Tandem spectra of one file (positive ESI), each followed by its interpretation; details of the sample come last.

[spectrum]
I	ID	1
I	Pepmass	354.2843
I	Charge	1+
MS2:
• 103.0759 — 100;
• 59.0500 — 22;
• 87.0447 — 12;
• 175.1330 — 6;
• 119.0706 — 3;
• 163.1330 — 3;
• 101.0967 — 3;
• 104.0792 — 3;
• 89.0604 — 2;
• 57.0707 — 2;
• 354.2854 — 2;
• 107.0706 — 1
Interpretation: Likely formula C17H36O6 ([M+NH4]+, ion C17H40NO6+). RT = 11.0 min.
Peak formulas, by exact mass: 59.0500: C3H7O+; 87.0447: C4H7O2+; 103.0759: C5H11O2+; 175.1330: C9H19O3+; 354.2854: precursor
Chance of each structure for C17H36O6 [M+NH4]+: CCCCOCCOCCOCOCCOCCOCCCC (0.42); other (0.58)

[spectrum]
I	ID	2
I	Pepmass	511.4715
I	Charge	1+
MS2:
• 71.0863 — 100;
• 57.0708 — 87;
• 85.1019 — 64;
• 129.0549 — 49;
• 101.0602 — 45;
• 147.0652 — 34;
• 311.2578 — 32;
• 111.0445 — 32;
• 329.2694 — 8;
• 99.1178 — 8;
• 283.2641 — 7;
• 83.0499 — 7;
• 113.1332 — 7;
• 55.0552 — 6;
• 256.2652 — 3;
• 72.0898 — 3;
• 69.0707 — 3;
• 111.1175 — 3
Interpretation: Ion formula C32H63O4+; adduct and structure open. RT = 11.1 min.
Peak formulas, by exact mass: 55.0552: C4H7+; 57.0708: C4H9+; 71.0863: C5H11+; 83.0499: C5H7O+; 85.1019: C6H13+; 99.1178: C7H15+; 101.0602: C5H9O2+; 111.0445: C6H7O2+; 113.1332: C8H17+; 129.0549: C6H9O3+; 147.0652: C6H11O4+; 283.2641: C18H35O2+; 311.2578: C19H35O3+; 329.2694: C19H37O4+

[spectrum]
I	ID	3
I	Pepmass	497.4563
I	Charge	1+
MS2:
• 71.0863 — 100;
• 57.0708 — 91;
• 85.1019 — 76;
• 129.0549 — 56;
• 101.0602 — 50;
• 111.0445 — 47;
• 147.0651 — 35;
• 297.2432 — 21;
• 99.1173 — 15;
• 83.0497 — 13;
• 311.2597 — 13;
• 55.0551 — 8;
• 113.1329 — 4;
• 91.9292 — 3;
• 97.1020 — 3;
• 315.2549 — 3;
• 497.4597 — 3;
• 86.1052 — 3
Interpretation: Ion formula C31H61O4+; adduct and structure open. Likely class: Fatty Acyls. RT = 11.1 min.
Peak formulas, by exact mass: 55.0551: C4H7+; 57.0708: C4H9+; 71.0863: C5H11+; 83.0497: C5H7O+; 85.1019: C6H13+; 99.1173: C7H15+; 101.0602: C5H9O2+; 111.0445: C6H7O2+; 129.0549: C6H9O3+; 147.0651: C6H11O4+; 297.2432: C18H33O3+; 311.2597: C19H35O3+; 497.4597: precursor

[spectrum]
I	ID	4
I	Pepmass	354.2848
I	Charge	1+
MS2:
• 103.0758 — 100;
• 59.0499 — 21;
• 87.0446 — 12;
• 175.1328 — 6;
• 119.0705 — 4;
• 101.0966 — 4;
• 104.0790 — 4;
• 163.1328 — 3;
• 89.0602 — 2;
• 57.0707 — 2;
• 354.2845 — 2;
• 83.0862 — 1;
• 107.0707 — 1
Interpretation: Likely formula C17H36O6 ([M+NH4]+, ion C17H40NO6+). Likely class: Organooxygen compounds. RT = 11.1 min.
Peak formulas, by exact mass: 59.0499: C3H7O+; 87.0446: C4H7O2+; 103.0758: C5H11O2+; 175.1328: C9H19O3+; 354.2845: precursor
Chance of each structure for C17H36O6 [M+NH4]+: CCCCOCCOCCOCOCCOCCOCCCC (0.42); other (0.58)

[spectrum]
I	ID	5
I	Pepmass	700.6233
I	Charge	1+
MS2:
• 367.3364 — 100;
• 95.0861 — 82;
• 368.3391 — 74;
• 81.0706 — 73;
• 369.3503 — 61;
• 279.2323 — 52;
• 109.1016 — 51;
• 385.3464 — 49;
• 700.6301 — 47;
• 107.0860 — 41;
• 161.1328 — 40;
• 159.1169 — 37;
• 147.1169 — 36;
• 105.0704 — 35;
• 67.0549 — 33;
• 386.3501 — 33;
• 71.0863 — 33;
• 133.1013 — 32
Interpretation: Likely formula C45H78O4 ([M+NH4]+, ion C45H82NO4+). RT = 11.2 min.
Peak formulas, by exact mass: 67.0549: C5H7+; 71.0863: C5H11+; 81.0706: C6H9+; 95.0861: C7H11+; 105.0704: C8H9+; 107.0860: C8H11+; 109.1016: C8H13+; 133.1013: C10H13+; 147.1169: C11H15+; 159.1169: C12H15+; 161.1328: C12H17+; 279.2323: C18H31O2+; 367.3364: C27H43+; 369.3503: C27H45+; 385.3464: C27H45O+; 700.6301: precursor
Chance of each structure for C45H78O4 [M+NH4]+: CCCCCCCCC1OC1CCCCCCCC(=O)OC1CCC2(C)C3CCC4(C)C(C(C)CCCC(C)C)CCC4C3CC3OC32C1 (0.25); CCCCCCC(O)CC=CCCCCCCCC(=O)OC1CC(O)CC2=CCC3C4CCC(C(C)CCCC(C)C)C4(C)CCC3C21C (0.05); CCCCCCCCCCCCCC1COC(C(=O)OC2CCC3(C)C(=CCC4C3CCC3(C)C(C(C)CCCC(C)C)CCC43)C2)CO1 (0.04); other (0.66)

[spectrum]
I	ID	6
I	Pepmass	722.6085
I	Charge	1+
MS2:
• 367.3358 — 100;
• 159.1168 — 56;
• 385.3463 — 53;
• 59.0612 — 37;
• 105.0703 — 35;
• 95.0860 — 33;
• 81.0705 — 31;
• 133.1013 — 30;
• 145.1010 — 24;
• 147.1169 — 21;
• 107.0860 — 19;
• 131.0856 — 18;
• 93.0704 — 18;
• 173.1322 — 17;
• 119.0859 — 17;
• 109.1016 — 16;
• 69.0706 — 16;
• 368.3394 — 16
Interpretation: Ion formula C45H81NNaO4+; adduct and structure open. Another ion of the same compound would help confirm this. RT = 11.2 min.
Peak formulas, by exact mass: 69.0706: C5H9+; 81.0705: C6H9+; 93.0704: C7H9+; 95.0860: C7H11+; 105.0703: C8H9+; 107.0860: C8H11+; 109.1016: C8H13+; 119.0859: C9H11+; 131.0856: C10H11+; 133.1013: C10H13+; 145.1010: C11H13+; 147.1169: C11H15+; 159.1168: C12H15+; 173.1322: C13H17+

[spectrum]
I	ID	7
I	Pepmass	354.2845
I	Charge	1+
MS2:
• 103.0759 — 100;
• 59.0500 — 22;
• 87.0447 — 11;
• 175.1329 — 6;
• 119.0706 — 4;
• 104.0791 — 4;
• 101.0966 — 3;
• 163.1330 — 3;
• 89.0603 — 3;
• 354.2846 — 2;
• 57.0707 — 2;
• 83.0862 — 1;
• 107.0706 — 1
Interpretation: Likely formula C17H36O6 ([M+NH4]+, ion C17H40NO6+). Likely class: Organooxygen compounds. RT = 11.3 min.
Peak formulas, by exact mass: 59.0500: C3H7O+; 87.0447: C4H7O2+; 103.0759: C5H11O2+; 119.0706: C5H11O3+; 175.1329: C9H19O3+; 354.2846: precursor
Chance of each structure for C17H36O6 [M+NH4]+: CCCCOCCOCCOCOCCOCCOCCCC (0.42); other (0.58)

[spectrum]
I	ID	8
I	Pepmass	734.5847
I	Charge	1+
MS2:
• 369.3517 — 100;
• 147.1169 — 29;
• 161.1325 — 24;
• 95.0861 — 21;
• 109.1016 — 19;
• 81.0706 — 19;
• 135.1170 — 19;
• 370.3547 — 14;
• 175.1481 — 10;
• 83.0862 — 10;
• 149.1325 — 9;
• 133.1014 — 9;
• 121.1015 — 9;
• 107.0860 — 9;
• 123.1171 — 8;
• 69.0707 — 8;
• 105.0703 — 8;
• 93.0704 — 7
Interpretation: Ion formula C42H81NNaO7+; adduct and structure open. Another ion of the same compound would help confirm this. RT = 11.4 min.
Peak formulas, by exact mass: 69.0707: C5H9+; 81.0706: C6H9+; 83.0862: C6H11+; 93.0704: C7H9+; 95.0861: C7H11+; 105.0703: C8H9+; 107.0860: C8H11+; 109.1016: C8H13+; 121.1015: C9H13+; 123.1171: C9H15+; 133.1014: C10H13+; 135.1170: C10H15+; 147.1169: C11H15+; 149.1325: C11H17+; 161.1325: C12H17+; 175.1481: C13H19+

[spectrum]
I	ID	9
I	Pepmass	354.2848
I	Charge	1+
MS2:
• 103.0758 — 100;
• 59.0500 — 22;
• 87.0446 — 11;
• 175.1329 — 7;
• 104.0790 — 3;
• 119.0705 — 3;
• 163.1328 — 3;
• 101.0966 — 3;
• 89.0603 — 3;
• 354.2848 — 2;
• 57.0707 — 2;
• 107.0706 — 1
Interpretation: Likely formula C17H36O6 ([M+NH4]+, ion C17H40NO6+). Likely class: Organooxygen compounds. RT = 11.4 min.
Peak formulas, by exact mass: 59.0500: C3H7O+; 87.0446: C4H7O2+; 103.0758: C5H11O2+; 175.1329: C9H19O3+; 354.2848: precursor
Chance of each structure for C17H36O6 [M+NH4]+: CCCCOCCOCCOCOCCOCCOCCCC (0.42); other (0.58)

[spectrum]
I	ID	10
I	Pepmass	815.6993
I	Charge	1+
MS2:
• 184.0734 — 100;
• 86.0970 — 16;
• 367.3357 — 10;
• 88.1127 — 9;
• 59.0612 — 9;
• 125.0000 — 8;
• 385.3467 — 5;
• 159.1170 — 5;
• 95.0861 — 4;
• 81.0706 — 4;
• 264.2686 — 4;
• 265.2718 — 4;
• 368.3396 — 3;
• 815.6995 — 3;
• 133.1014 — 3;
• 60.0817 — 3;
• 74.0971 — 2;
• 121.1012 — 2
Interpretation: sphingomyelin; SM 42:1;O2; C47H95N2O6P; [M+H]+. RT = 11.4 min.
Peak formulas, by exact mass: 59.0612: C2H7N2+; 81.0706: C6H9+; 86.0970: C5H12N+; 88.1127: C5H14N+; 95.0861: C7H11+; 125.0000: C2H6O4P+; 159.1170: C12H15+; 184.0734: C5H15NO4P+; 385.3467: C27H45O+; 815.6995: precursor

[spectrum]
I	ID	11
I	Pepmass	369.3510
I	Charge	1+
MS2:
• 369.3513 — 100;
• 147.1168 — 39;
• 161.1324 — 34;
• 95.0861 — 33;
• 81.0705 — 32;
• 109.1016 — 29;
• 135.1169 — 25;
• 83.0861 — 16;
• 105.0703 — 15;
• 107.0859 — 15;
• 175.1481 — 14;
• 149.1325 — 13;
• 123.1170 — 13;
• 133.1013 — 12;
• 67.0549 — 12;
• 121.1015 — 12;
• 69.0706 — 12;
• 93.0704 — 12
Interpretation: Ion formula C27H45+; adduct and structure open. Likely class: Steroids and steroid derivatives. Possibly formed in the source. RT = 11.5 min.
Peak formulas, by exact mass: 67.0549: C5H7+; 69.0706: C5H9+; 81.0705: C6H9+; 83.0861: C6H11+; 93.0704: C7H9+; 95.0861: C7H11+; 105.0703: C8H9+; 107.0859: C8H11+; 109.1016: C8H13+; 121.1015: C9H13+; 123.1170: C9H15+; 133.1013: C10H13+; 135.1169: C10H15+; 147.1168: C11H15+; 149.1325: C11H17+; 161.1324: C12H17+; 175.1481: C13H19+; 369.3513: precursor

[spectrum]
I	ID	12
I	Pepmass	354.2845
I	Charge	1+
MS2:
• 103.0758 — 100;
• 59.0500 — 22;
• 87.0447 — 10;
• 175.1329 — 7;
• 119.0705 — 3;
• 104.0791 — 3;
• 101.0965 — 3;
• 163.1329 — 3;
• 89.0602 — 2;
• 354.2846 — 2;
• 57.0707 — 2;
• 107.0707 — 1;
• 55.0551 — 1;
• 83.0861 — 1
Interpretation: Likely formula C17H36O6 ([M+NH4]+, ion C17H40NO6+). RT = 11.6 min.
Peak formulas, by exact mass: 59.0500: C3H7O+; 87.0447: C4H7O2+; 103.0758: C5H11O2+; 175.1329: C9H19O3+; 354.2846: precursor
Chance of each structure for C17H36O6 [M+NH4]+: CCCCOCCOCCOCOCCOCCOCCCC (0.42); other (0.58)

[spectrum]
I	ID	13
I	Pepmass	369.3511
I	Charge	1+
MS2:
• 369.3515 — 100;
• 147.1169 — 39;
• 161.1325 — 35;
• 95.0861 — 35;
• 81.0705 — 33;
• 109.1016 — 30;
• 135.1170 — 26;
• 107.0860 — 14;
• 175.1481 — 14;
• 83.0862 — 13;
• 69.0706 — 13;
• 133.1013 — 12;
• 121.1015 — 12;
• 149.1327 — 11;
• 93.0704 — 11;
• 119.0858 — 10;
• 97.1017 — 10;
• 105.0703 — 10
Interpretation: Ion formula C27H45+; adduct and structure open. Likely class: Steroids and steroid derivatives. Possibly formed in the source. RT = 11.7 min.
Peak formulas, by exact mass: 69.0706: C5H9+; 81.0705: C6H9+; 83.0862: C6H11+; 93.0704: C7H9+; 95.0861: C7H11+; 97.1017: C7H13+; 105.0703: C8H9+; 107.0860: C8H11+; 109.1016: C8H13+; 119.0858: C9H11+; 121.1015: C9H13+; 133.1013: C10H13+; 135.1170: C10H15+; 147.1169: C11H15+; 149.1327: C11H17+; 161.1325: C12H17+; 175.1481: C13H19+; 369.3515: precursor

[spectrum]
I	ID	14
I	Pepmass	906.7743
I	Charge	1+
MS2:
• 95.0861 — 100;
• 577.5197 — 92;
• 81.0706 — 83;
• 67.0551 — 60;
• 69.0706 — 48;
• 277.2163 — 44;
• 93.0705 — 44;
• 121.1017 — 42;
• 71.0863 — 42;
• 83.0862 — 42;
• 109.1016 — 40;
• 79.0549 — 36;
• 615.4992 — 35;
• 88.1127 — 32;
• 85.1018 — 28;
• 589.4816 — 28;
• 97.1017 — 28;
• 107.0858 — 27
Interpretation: Ion formula C55H104NO8+; adduct and structure open. Likely class: Glycerolipids. RT = 11.7 min.
Peak formulas, by exact mass: 67.0551: C5H7+; 69.0706: C5H9+; 71.0863: C5H11+; 79.0549: C6H7+; 81.0706: C6H9+; 83.0862: C6H11+; 85.1018: C6H13+; 93.0705: C7H9+; 95.0861: C7H11+; 97.1017: C7H13+; 107.0858: C8H11+; 109.1016: C8H13+; 121.1017: C9H13+; 277.2163: C18H29O2+; 577.5197: C37H69O4+; 589.4816: C37H65O5+

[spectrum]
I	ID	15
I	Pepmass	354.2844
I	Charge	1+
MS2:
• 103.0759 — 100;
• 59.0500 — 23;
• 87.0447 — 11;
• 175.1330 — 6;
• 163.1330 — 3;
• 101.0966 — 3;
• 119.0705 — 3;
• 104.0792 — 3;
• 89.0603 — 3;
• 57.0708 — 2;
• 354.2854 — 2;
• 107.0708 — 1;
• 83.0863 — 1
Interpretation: Likely formula C17H36O6 ([M+NH4]+, ion C17H40NO6+). Likely class: Organooxygen compounds. RT = 11.7 min.
Peak formulas, by exact mass: 59.0500: C3H7O+; 87.0447: C4H7O2+; 103.0759: C5H11O2+; 175.1330: C9H19O3+; 354.2854: precursor
Chance of each structure for C17H36O6 [M+NH4]+: CCCCOCCOCCOCOCCOCCOCCCC (0.42); other (0.58)

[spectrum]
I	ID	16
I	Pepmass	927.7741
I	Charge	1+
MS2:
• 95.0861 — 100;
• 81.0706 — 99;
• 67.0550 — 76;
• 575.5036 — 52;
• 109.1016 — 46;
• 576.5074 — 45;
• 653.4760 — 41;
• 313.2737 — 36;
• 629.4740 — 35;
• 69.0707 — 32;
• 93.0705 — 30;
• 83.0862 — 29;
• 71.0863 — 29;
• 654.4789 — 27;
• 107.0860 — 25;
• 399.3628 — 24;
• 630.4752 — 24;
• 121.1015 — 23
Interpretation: Ion formula C57H103N2O7+; adduct and structure open. Another ion of the same compound would help confirm this. RT = 11.8 min.
Peak formulas, by exact mass: 67.0550: C5H7+; 69.0707: C5H9+; 71.0863: C5H11+; 81.0706: C6H9+; 83.0862: C6H11+; 93.0705: C7H9+; 95.0861: C7H11+; 107.0860: C8H11+; 109.1016: C8H13+; 121.1015: C9H13+; 313.2737: C19H37O3+; 399.3628: C28H47O+; 630.4752: C38H64NO6+

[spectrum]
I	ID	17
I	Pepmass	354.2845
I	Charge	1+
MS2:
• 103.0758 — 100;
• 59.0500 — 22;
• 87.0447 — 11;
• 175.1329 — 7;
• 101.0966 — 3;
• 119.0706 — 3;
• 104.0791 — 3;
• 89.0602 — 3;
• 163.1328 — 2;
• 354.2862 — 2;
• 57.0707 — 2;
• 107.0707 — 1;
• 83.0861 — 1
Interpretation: Likely formula C17H36O6 ([M+NH4]+, ion C17H40NO6+). Likely class: Organooxygen compounds. RT = 11.9 min.
Peak formulas, by exact mass: 59.0500: C3H7O+; 87.0447: C4H7O2+; 103.0758: C5H11O2+; 175.1329: C9H19O3+; 354.2862: precursor
Chance of each structure for C17H36O6 [M+NH4]+: CCCCOCCOCCOCOCCOCCOCCCC (0.42); other (0.58)

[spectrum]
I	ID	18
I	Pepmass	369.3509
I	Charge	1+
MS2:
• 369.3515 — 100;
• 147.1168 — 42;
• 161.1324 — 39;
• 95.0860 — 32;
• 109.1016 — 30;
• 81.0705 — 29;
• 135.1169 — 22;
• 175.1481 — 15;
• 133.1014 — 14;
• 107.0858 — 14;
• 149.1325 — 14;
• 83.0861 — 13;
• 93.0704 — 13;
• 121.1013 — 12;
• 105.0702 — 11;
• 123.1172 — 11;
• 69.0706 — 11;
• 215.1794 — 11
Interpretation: Ion formula C27H45+; adduct and structure open. Possibly formed in the source. RT = 12.0 min.
Peak formulas, by exact mass: 69.0706: C5H9+; 81.0705: C6H9+; 83.0861: C6H11+; 93.0704: C7H9+; 95.0860: C7H11+; 105.0702: C8H9+; 107.0858: C8H11+; 109.1016: C8H13+; 121.1013: C9H13+; 123.1172: C9H15+; 133.1014: C10H13+; 135.1169: C10H15+; 147.1168: C11H15+; 149.1325: C11H17+; 161.1324: C12H17+; 175.1481: C13H19+; 215.1794: C16H23+; 369.3515: precursor

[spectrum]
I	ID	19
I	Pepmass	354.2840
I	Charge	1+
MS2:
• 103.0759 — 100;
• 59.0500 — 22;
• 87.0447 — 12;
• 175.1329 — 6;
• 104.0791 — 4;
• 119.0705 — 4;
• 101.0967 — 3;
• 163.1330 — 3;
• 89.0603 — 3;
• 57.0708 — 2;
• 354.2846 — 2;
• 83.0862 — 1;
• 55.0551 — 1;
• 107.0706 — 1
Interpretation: Likely formula C17H36O6 ([M+NH4]+, ion C17H40NO6+). RT = 12.1 min.
Peak formulas, by exact mass: 59.0500: C3H7O+; 87.0447: C4H7O2+; 103.0759: C5H11O2+; 175.1329: C9H19O3+; 354.2846: precursor
Chance of each structure for C17H36O6 [M+NH4]+: CCCCOCCOCCOCOCCOCCOCCCC (0.42); other (0.58)

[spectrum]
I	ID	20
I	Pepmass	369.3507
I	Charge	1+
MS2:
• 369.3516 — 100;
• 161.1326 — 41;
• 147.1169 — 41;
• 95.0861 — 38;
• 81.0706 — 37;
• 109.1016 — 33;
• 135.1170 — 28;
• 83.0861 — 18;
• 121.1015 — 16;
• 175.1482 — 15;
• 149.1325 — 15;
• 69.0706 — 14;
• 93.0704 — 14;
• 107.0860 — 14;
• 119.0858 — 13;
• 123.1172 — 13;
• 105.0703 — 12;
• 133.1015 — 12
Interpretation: Ion formula C27H45+; adduct and structure open. Possibly formed in the source. RT = 12.1 min.
Peak formulas, by exact mass: 69.0706: C5H9+; 81.0706: C6H9+; 83.0861: C6H11+; 93.0704: C7H9+; 95.0861: C7H11+; 105.0703: C8H9+; 107.0860: C8H11+; 109.1016: C8H13+; 119.0858: C9H11+; 121.1015: C9H13+; 123.1172: C9H15+; 133.1015: C10H13+; 135.1170: C10H15+; 147.1169: C11H15+; 149.1325: C11H17+; 161.1326: C12H17+; 175.1482: C13H19+; 369.3516: precursor

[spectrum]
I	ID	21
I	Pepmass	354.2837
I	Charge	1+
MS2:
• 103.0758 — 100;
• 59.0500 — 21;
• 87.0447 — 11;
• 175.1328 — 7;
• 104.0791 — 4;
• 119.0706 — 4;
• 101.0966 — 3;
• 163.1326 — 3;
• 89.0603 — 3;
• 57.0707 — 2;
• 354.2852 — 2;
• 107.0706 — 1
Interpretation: Likely formula C17H36O6 ([M+NH4]+, ion C17H40NO6+). RT = 12.2 min.
Peak formulas, by exact mass: 59.0500: C3H7O+; 87.0447: C4H7O2+; 103.0758: C5H11O2+; 175.1328: C9H19O3+; 354.2852: precursor
Chance of each structure for C17H36O6 [M+NH4]+: CCCCOCCOCCOCOCCOCCOCCCC (0.42); other (0.58)

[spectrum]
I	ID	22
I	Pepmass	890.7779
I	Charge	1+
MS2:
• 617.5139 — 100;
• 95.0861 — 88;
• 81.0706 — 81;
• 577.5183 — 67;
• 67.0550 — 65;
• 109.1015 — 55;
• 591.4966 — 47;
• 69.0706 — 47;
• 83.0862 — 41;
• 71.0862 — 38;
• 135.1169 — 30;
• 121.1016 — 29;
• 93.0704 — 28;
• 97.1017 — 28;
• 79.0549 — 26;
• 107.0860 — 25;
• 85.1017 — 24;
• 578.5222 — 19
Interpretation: Likely formula C55H100O7 ([M+NH4]+, ion C55H104NO7+). RT = 12.3 min.
Peak formulas, by exact mass: 67.0550: C5H7+; 69.0706: C5H9+; 71.0862: C5H11+; 79.0549: C6H7+; 81.0706: C6H9+; 83.0862: C6H11+; 85.1017: C6H13+; 93.0704: C7H9+; 95.0861: C7H11+; 97.1017: C7H13+; 107.0860: C8H11+; 109.1015: C8H13+; 121.1016: C9H13+; 135.1169: C10H15+; 577.5183: C37H69O4+; 591.4966: C37H67O5+; 617.5139: C39H69O5+

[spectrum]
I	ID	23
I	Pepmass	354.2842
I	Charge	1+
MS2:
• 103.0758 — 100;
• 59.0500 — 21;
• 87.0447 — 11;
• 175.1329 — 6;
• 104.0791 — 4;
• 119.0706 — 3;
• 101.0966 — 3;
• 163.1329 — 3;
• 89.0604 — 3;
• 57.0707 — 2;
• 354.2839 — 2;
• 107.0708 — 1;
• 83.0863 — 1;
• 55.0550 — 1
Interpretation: Likely formula C17H36O6 ([M+NH4]+, ion C17H40NO6+). RT = 12.4 min.
Peak formulas, by exact mass: 59.0500: C3H7O+; 87.0447: C4H7O2+; 103.0758: C5H11O2+; 175.1329: C9H19O3+; 354.2839: precursor
Chance of each structure for C17H36O6 [M+NH4]+: CCCCOCCOCCOCOCCOCCOCCCC (0.42); other (0.58)

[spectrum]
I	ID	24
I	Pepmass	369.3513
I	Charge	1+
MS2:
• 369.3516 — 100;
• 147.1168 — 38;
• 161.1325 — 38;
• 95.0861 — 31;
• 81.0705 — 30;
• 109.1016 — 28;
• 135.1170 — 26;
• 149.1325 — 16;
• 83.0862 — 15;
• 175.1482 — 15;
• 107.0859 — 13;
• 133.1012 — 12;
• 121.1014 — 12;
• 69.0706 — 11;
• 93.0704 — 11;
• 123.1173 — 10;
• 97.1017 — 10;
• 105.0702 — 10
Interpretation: Ion formula C27H45+; adduct and structure open. Possibly formed in the source. RT = 12.4 min.
Peak formulas, by exact mass: 69.0706: C5H9+; 81.0705: C6H9+; 83.0862: C6H11+; 93.0704: C7H9+; 95.0861: C7H11+; 97.1017: C7H13+; 105.0702: C8H9+; 107.0859: C8H11+; 109.1016: C8H13+; 121.1014: C9H13+; 123.1173: C9H15+; 133.1012: C10H13+; 135.1170: C10H15+; 147.1168: C11H15+; 149.1325: C11H17+; 161.1325: C12H17+; 175.1482: C13H19+; 369.3516: precursor

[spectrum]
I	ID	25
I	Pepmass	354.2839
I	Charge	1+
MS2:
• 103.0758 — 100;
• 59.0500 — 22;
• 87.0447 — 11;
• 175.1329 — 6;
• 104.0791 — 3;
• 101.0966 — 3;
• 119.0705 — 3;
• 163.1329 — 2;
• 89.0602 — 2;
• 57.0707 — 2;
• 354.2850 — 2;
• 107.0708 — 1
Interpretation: Likely formula C17H36O6 ([M+NH4]+, ion C17H40NO6+). Likely class: Organooxygen compounds. RT = 12.6 min.
Peak formulas, by exact mass: 59.0500: C3H7O+; 87.0447: C4H7O2+; 103.0758: C5H11O2+; 175.1329: C9H19O3+; 354.2850: precursor
Chance of each structure for C17H36O6 [M+NH4]+: CCCCOCCOCCOCOCCOCCOCCCC (0.42); other (0.58)

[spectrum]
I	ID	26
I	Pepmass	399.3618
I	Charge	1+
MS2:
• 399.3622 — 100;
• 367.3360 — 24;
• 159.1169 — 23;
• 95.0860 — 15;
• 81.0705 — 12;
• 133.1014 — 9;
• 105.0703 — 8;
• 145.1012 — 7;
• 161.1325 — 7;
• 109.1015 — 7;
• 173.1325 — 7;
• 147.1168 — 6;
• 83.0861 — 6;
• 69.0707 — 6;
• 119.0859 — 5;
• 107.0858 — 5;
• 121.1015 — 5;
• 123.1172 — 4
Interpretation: Ion formula C28H47O+; adduct and structure open. RT = 12.7 min.
Peak formulas, by exact mass: 69.0707: C5H9+; 81.0705: C6H9+; 83.0861: C6H11+; 95.0860: C7H11+; 105.0703: C8H9+; 107.0858: C8H11+; 109.1015: C8H13+; 119.0859: C9H11+; 121.1015: C9H13+; 123.1172: C9H15+; 133.1014: C10H13+; 145.1012: C11H13+; 147.1168: C11H15+; 159.1169: C12H15+; 161.1325: C12H17+; 173.1325: C13H17+; 367.3360: C27H43+ loss of CH4O; 399.3622: precursor

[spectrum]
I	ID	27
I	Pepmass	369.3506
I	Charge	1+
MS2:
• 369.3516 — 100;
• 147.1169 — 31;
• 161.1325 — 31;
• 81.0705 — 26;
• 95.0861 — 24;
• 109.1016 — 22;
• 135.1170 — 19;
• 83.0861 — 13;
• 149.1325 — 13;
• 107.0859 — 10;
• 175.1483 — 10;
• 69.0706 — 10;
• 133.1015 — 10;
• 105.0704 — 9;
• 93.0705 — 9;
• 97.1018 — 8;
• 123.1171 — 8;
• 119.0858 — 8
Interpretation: Ion formula C27H45+; adduct and structure open. Possibly formed in the source. RT = 12.7 min.
Peak formulas, by exact mass: 69.0706: C5H9+; 81.0705: C6H9+; 83.0861: C6H11+; 93.0705: C7H9+; 95.0861: C7H11+; 97.1018: C7H13+; 105.0704: C8H9+; 107.0859: C8H11+; 109.1016: C8H13+; 119.0858: C9H11+; 123.1171: C9H15+; 133.1015: C10H13+; 135.1170: C10H15+; 147.1169: C11H15+; 149.1325: C11H17+; 161.1325: C12H17+; 175.1483: C13H19+; 369.3516: precursor

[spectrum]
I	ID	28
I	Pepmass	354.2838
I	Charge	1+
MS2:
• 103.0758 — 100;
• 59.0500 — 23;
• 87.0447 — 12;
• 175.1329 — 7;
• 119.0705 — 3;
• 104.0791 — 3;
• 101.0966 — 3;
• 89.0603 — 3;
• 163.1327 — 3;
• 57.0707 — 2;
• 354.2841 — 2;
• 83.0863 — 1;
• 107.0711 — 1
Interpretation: Likely formula C17H36O6 ([M+NH4]+, ion C17H40NO6+). RT = 12.7 min.
Peak formulas, by exact mass: 59.0500: C3H7O+; 87.0447: C4H7O2+; 103.0758: C5H11O2+; 175.1329: C9H19O3+; 354.2841: precursor
Chance of each structure for C17H36O6 [M+NH4]+: CCCCOCCOCCOCOCCOCCOCCCC (0.42); other (0.58)

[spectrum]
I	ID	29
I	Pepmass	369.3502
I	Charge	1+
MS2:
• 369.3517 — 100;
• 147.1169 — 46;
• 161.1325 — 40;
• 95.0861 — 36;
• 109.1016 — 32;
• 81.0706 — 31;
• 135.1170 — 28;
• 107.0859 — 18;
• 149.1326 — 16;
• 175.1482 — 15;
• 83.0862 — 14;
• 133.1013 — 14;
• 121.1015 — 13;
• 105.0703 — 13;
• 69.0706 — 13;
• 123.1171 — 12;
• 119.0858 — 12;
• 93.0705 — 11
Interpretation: Ion formula C27H45+; adduct and structure open. Likely class: Steroids and steroid derivatives. Possibly formed in the source. RT = 12.8 min.
Peak formulas, by exact mass: 69.0706: C5H9+; 81.0706: C6H9+; 83.0862: C6H11+; 93.0705: C7H9+; 95.0861: C7H11+; 105.0703: C8H9+; 107.0859: C8H11+; 109.1016: C8H13+; 119.0858: C9H11+; 121.1015: C9H13+; 123.1171: C9H15+; 133.1013: C10H13+; 135.1170: C10H15+; 147.1169: C11H15+; 149.1326: C11H17+; 161.1325: C12H17+; 175.1482: C13H19+; 369.3517: precursor

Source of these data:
Organism: Homo sapiens
Material: plasma
Extract: chloroform/methanol (2:1)
Data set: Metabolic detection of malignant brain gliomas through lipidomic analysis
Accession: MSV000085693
